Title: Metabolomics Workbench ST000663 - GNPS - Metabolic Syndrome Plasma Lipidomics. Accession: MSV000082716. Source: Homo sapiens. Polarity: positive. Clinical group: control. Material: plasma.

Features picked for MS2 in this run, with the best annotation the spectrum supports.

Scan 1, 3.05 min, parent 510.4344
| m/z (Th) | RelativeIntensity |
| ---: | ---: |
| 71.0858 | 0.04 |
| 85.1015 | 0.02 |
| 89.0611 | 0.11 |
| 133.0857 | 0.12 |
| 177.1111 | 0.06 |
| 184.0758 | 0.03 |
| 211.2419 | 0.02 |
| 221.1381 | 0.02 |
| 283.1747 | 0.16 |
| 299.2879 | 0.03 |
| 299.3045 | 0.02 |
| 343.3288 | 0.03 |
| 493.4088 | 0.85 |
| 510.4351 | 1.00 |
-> Ion C27H60NO7+, likely [M+NH4]+ of C27H56O7; structure open. Class: Organooxygen compounds.
Structure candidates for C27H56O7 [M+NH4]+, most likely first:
  CCCCCCCCCCCCCCCOCCOCCOCCOCCOCCOCCO, p=51%
  not listed, p=49%

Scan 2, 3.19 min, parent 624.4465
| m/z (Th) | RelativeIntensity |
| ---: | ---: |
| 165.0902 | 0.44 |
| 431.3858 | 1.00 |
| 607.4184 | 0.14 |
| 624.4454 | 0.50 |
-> Peaks explained: 431.3858 C29H51O2+, 165.0902 C10H13O2+. Ion C35H62NO8+, likely [M+NH4]+ of C35H58O8; structure open. Class: Prenol lipids.
Structure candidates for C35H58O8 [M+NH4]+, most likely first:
  Cc1c(C)c2c(c(C)c1OC1OC(C(=O)O)C(O)C(O)C1O)CCC(C)(CCCC(C)CCCC(C)CCCC(C)C)O2 (in silico), p=23%
  not listed, p=77%

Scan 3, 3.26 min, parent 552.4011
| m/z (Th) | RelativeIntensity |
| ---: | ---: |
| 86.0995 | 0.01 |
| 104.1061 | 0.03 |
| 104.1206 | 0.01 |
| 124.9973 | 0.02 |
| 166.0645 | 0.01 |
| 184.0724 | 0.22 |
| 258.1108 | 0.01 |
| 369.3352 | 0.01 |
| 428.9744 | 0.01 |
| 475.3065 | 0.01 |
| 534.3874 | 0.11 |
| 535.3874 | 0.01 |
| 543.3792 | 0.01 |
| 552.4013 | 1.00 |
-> Level 3: LPC 20:0 | C28H58NO7P | [M+H]+. The spectrum gives chain length, not branching or attachment site.

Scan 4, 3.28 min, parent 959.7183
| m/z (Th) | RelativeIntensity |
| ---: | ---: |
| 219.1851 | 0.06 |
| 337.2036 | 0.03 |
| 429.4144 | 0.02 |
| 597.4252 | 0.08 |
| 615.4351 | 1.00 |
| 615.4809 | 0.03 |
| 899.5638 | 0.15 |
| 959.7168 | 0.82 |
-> Unassigned.

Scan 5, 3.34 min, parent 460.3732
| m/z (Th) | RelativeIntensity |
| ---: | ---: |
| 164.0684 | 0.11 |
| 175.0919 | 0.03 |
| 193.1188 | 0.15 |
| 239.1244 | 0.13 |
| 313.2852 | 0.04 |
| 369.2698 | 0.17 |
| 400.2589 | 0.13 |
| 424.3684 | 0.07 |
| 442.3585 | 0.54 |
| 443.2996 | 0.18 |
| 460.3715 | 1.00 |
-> Unknown.

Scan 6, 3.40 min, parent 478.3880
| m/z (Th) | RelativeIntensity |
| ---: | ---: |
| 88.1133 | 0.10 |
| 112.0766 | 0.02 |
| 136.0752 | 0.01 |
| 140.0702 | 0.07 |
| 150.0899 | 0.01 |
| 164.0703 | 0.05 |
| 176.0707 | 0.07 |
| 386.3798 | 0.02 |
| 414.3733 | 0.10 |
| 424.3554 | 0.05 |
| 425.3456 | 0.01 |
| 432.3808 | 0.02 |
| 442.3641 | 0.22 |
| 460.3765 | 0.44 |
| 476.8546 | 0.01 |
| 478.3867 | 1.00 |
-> Ion formula C29H52NO4+; adduct and structure open.

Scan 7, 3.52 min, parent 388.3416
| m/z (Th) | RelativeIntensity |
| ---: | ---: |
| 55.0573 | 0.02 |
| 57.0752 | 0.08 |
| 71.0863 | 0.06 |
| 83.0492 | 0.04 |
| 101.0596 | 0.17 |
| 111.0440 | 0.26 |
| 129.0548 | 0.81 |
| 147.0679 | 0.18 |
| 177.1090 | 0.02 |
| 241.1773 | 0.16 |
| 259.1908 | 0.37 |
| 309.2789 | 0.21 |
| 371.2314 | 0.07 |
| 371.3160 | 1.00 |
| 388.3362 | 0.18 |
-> Ion formula C22H46NO4+; adduct and structure open. Class: Fatty Acyls.

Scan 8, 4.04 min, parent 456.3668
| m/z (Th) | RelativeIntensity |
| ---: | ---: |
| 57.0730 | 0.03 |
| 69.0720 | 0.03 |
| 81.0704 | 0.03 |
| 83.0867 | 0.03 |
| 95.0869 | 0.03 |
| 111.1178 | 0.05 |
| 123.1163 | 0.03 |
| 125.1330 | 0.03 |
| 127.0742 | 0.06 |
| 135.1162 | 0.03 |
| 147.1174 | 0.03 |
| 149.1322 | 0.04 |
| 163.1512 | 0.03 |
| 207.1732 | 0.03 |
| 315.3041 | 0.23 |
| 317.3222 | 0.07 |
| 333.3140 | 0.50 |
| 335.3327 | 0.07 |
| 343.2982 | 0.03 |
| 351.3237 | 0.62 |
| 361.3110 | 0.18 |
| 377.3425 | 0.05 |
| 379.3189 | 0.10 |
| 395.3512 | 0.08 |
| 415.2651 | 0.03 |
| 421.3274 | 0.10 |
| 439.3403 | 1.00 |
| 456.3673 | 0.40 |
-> Ion C26H50NO5+, likely [M+NH4]+ of C26H46O5; structure open. Class: Fatty Acyls.
Structure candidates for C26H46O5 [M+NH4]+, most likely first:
  CCCCCCCCCCCCCCCCCC=C1CC(CO)(COC(C)=O)OC1=O, p=46%
  not listed, p=54%

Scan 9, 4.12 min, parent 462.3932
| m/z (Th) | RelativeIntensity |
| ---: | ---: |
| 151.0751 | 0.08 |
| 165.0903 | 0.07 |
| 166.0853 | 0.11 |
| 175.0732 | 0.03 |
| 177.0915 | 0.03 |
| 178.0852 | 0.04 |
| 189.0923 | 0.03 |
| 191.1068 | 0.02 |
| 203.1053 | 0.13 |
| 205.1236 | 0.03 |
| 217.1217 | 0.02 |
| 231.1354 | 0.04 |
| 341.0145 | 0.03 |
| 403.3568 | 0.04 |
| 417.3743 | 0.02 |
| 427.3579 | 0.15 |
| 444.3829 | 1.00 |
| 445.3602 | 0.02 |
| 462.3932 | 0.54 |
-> Tentative composition C29H52NO3+.

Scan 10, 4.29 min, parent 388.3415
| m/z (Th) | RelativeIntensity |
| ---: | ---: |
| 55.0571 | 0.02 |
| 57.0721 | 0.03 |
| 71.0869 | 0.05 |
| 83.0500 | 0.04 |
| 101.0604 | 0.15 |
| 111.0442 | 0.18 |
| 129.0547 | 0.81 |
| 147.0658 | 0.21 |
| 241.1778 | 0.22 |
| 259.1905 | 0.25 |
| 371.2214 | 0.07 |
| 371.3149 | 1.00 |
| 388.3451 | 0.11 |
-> Ion formula C22H46NO4+; adduct and structure open. Class: Fatty Acyls.

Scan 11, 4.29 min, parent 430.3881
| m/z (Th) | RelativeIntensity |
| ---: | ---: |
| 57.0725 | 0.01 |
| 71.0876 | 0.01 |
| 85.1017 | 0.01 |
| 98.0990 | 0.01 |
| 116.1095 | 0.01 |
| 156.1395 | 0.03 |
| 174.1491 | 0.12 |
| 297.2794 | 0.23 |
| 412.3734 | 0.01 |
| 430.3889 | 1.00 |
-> Ion C25H52NO4+, likely [M+H]+ of C25H51NO4; structure open. Class: Fatty Acyls.
Structure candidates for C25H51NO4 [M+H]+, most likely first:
  CCCCCCCCCCCCCCCC(=O)OC(C)CN(CC(C)O)CC(C)O (in silico), p=17%
  not listed, p=83%

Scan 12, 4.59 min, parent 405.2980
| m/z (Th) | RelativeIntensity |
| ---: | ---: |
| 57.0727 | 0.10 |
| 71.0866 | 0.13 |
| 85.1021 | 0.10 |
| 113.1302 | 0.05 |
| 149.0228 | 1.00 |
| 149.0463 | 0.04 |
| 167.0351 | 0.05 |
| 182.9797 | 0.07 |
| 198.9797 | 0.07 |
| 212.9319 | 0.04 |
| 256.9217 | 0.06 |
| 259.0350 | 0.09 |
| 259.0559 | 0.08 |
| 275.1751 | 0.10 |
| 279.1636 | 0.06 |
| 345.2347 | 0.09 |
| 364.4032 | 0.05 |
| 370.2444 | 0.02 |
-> No annotation.

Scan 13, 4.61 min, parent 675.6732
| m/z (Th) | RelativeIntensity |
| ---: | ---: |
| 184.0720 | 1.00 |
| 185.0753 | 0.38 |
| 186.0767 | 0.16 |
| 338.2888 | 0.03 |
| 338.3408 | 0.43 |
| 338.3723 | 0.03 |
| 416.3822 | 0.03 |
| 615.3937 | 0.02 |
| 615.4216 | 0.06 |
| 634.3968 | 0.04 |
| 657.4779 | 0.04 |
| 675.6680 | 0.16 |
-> Unknown.

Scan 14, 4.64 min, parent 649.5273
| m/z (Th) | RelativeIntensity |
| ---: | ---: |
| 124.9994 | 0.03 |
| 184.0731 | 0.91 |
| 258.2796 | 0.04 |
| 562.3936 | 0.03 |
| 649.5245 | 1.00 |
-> Fragments: 258.2796 C16H36NO+, 184.0731 C5H15NO4P+. [M+H]+ of SM 30:0;O2, C35H73N2O6P.

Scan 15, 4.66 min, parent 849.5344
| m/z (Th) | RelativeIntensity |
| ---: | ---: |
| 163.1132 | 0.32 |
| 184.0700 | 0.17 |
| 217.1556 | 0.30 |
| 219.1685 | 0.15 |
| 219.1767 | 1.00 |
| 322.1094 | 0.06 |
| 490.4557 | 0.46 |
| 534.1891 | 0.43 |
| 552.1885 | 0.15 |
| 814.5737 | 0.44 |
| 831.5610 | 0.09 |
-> No confident match or formula.

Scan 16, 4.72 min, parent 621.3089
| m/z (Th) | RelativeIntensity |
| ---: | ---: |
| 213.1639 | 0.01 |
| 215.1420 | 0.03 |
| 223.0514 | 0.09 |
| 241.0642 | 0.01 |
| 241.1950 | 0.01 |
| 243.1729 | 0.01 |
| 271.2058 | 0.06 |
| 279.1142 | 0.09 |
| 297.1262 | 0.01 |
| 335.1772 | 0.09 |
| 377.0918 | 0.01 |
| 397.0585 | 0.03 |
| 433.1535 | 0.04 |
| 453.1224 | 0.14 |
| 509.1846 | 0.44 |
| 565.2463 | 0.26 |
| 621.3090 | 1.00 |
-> Ion C33H51O7P2+, likely [M+H]+ of C33H50O7P2; structure open. Class: Benzene and substituted derivatives.
Structure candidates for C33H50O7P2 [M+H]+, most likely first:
  CC(C)(C)c1ccc(OP2OCC3(CO2)COP(=O)(Oc2ccc(C(C)(C)C)cc2C(C)(C)C)OC3)c(C(C)(C)C)c1, p=30%
  CC(C)(C)c1ccc(OP2(=O)OCC3(CO2)COP(=O)(c2ccc(C(C)(C)C)cc2C(C)(C)C)OC3)c(C(C)(C)C)c1 (in silico), p=4%
  not listed, p=66%

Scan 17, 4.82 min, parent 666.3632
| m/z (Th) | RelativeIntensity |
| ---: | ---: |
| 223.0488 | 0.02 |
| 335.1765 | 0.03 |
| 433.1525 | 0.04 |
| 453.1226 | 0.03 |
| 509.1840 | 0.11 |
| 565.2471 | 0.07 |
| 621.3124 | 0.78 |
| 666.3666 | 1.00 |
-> Fragment formulas: 621.3124 C35H38FN8O2+, 565.2471 C31H30FN8O2+, 509.1840 C27H22FN8O2+. C37H45FN9O2+ fits the precursor and fragments; [M+H]+ of C37H44FN9O2. Structure not assigned.

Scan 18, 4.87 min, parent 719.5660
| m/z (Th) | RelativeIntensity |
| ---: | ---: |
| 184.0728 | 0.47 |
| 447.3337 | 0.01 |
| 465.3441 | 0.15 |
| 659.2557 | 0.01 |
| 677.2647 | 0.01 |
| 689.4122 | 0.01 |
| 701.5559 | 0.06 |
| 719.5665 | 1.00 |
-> Ion C39H80N2O7P+, likely [M+H]+ of C39H79N2O7P; structure open.

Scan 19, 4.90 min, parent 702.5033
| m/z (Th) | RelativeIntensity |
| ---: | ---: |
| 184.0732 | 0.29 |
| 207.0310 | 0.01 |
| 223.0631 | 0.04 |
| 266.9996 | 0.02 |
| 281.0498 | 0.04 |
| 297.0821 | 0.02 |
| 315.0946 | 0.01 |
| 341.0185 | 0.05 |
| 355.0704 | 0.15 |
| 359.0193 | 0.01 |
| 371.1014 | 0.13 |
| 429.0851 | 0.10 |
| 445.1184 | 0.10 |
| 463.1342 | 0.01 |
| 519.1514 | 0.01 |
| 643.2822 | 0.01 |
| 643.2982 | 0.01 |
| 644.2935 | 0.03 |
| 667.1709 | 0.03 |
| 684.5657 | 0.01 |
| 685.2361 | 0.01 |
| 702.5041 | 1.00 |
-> [M+H]+ of PC 30:2, C38H72NO8P (rule-based lipid annotation). Sum composition; the individual chains are not resolved.

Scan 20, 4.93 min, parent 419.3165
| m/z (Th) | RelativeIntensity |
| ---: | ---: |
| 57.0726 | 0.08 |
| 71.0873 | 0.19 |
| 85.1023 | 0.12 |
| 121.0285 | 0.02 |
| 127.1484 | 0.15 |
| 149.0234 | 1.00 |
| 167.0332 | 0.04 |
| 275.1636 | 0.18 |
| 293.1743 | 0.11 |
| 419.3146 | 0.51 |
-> Peaks explained: 275.1636 C17H23O3+, 149.0234 C8H5O3+, 127.1484 C9H19+. Ion formula C26H43O4+; adduct and structure open. Class: Benzene and substituted derivatives.

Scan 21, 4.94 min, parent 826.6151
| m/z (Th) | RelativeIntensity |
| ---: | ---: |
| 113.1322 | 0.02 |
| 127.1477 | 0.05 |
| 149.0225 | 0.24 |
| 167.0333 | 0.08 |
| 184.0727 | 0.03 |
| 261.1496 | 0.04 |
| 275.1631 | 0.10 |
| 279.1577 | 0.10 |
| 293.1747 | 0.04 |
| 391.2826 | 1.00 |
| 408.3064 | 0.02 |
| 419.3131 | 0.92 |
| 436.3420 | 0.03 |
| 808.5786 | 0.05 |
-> No annotation.

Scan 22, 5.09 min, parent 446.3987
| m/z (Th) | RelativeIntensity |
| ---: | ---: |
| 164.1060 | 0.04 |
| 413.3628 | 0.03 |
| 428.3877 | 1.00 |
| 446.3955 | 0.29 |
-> Tentative composition C29H52NO2+.
Structure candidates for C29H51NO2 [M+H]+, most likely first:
  Cc1c(C)c2c(c(C)c1NO)CCC(C)(CCCC(C)CCCC(C)CCCC(C)C)O2, p=10%
  Cc1c(N)c(C)c2c(c1CO)OC(C)(CCCC(C)CCCC(C)CCCC(C)C)CC2 (in silico), p=4%
  not listed, p=86%
